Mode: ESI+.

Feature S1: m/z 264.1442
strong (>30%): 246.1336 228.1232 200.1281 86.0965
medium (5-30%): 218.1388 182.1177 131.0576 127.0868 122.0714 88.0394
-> Likely formula C11H21NO6 ([M+H]+, ion C11H22NO6+). Likely class: Carboxylic acids and derivatives. tR 24 s.
Peak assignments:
  m/z 86.0965 C5H12N+
  m/z 88.0394 C3H6NO2+
  m/z 182.1177 C10H16NO2+
  m/z 200.1281 C10H18NO3+
  m/z 218.1388 C10H20NO4+
  m/z 228.1232 C11H18NO4+
  m/z 246.1336 C11H20NO5+
Chance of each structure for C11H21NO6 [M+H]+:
  CC(C)CC(NCC(=O)C(O)C(O)CO)C(=O)O (19%)
  CC(C)CC(NCC1(O)OCC(O)C1O)C(=O)O (in silico) (6%)
  not listed (75%)

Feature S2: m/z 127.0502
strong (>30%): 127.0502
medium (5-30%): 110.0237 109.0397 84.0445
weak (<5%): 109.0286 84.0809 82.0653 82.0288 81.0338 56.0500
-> Level 3: C5H6N2O2 | [M+H]+ | Thymine or isomer | Cc1cnc(O)nc1O. Compound class: Organoheterocyclic compounds > Diazines. tR 24 s.
Peak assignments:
  m/z 56.0500 C3H6N+
  m/z 82.0288 C4H4NO+
  m/z 84.0445 C4H6NO+
  m/z 109.0397 C5H5N2O+
  m/z 110.0237 C5H4NO2+
  m/z 127.0502 C5H7N2O2+ (precursor)

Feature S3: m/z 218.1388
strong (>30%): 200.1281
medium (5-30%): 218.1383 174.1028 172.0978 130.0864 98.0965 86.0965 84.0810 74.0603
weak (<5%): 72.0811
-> Ion formula C10H20NO4+; adduct and structure open. tR 24 s.
Peak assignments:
  m/z 72.0811 C4H10N+
  m/z 74.0603 C3H8NO+
  m/z 84.0810 C5H10N+
  m/z 86.0965 C5H12N+
  m/z 98.0965 C6H12N+
  m/z 130.0864 C6H12NO2+
  m/z 172.0978 C8H14NO3+
  m/z 200.1281 C10H18NO3+
  m/z 218.1383 C10H20NO4+ (precursor)

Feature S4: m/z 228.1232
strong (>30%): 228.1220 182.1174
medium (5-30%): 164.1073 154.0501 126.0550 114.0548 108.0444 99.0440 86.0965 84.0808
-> Ion formula C11H18NO4+; adduct and structure open. Likely class: Carboxylic acids and derivatives. tR 25 s.
Peak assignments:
  m/z 84.0808 C5H10N+
  m/z 86.0965 C5H12N+
  m/z 99.0440 C5H7O2+
  m/z 108.0444 C6H6NO+
  m/z 114.0548 C5H8NO2+
  m/z 126.0550 C6H8NO2+
  m/z 154.0501 C7H8NO3+
  m/z 164.1073 C10H14NO+
  m/z 182.1174 C10H16NO2+
  m/z 228.1220 C11H18NO4+ (precursor)

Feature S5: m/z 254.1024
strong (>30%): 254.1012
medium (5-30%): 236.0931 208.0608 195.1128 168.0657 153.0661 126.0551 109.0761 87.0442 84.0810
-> Ion formula C12H16NO5+; adduct and structure open. tR 25 s.
Peak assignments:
  m/z 84.0810 C5H10N+
  m/z 87.0442 C4H7O2+
  m/z 126.0551 C6H8NO2+
  m/z 168.0657 C8H10NO3+
  m/z 208.0608 C10H10NO4+
  m/z 236.0931 C12H14NO4+
  m/z 254.1012 C12H16NO5+ (precursor)

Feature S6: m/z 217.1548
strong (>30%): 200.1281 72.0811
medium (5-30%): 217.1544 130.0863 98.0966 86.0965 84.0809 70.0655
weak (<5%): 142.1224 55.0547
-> Likely formula C10H20N2O3 ([M+H]+, ion C10H21N2O3+). Likely class: Carboxylic acids and derivatives. tR 25 s.
Peak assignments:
  m/z 55.0547 C4H7+
  m/z 70.0655 C4H8N+
  m/z 72.0811 C4H10N+
  m/z 84.0809 C5H10N+
  m/z 86.0965 C5H12N+
  m/z 98.0966 C6H12N+
  m/z 130.0863 C6H12NO2+
  m/z 142.1224 C8H16NO+
  m/z 200.1281 C10H18NO3+
  m/z 217.1544 C10H21N2O3+ (precursor)

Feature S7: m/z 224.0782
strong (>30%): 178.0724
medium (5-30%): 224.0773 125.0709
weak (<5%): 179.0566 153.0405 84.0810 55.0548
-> Likely formula C8H9N5O3 ([M+H]+, ion C8H10N5O3+). tR 26 s.
Peak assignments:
  m/z 84.0810 C5H10N+
  m/z 125.0709 C6H9N2O+
  m/z 178.0724 C7H8N5O+
  m/z 224.0773 C8H10N5O3+ (precursor)
Chance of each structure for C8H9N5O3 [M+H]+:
  2-[(6-oxo-1,7-dihydropurin-2-yl)amino]propanoic acid, CC(Nc1nc2nc[nH]c2c(=O)[nH]1)C(=O)O (46%)
  not listed (54%)

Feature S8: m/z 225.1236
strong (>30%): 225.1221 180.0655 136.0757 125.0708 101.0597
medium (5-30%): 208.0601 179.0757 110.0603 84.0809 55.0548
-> Ion formula probably C11H17N2O3+. tR 27 s.
Peak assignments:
  m/z 55.0548 C4H7+
  m/z 84.0809 C5H10N+
  m/z 101.0597 C5H9O2+
  m/z 110.0603 C6H8NO+
  m/z 125.0708 C6H9N2O+
  m/z 136.0757 C8H10NO+
  m/z 180.0655 C9H10NO3+
  m/z 225.1221 C11H17N2O3+ (precursor)

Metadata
Source: Mus musculus
MS platform: Q Exactive
Study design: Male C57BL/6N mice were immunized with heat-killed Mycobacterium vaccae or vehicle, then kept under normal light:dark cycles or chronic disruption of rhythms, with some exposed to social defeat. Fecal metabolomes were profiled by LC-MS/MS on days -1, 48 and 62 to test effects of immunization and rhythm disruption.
This injection: time: day 48; material: feces; method: C18 reverse phase, positive mode, Q Exactive; treatment: vehicle (borate-buffered saline); setting: normal light:dark cycle; latitude and longitude as deposited: 40.10 N, 107.25 W; social defeat: SD; strain: C57BL/6N
Data set: ONR Primary - Stool
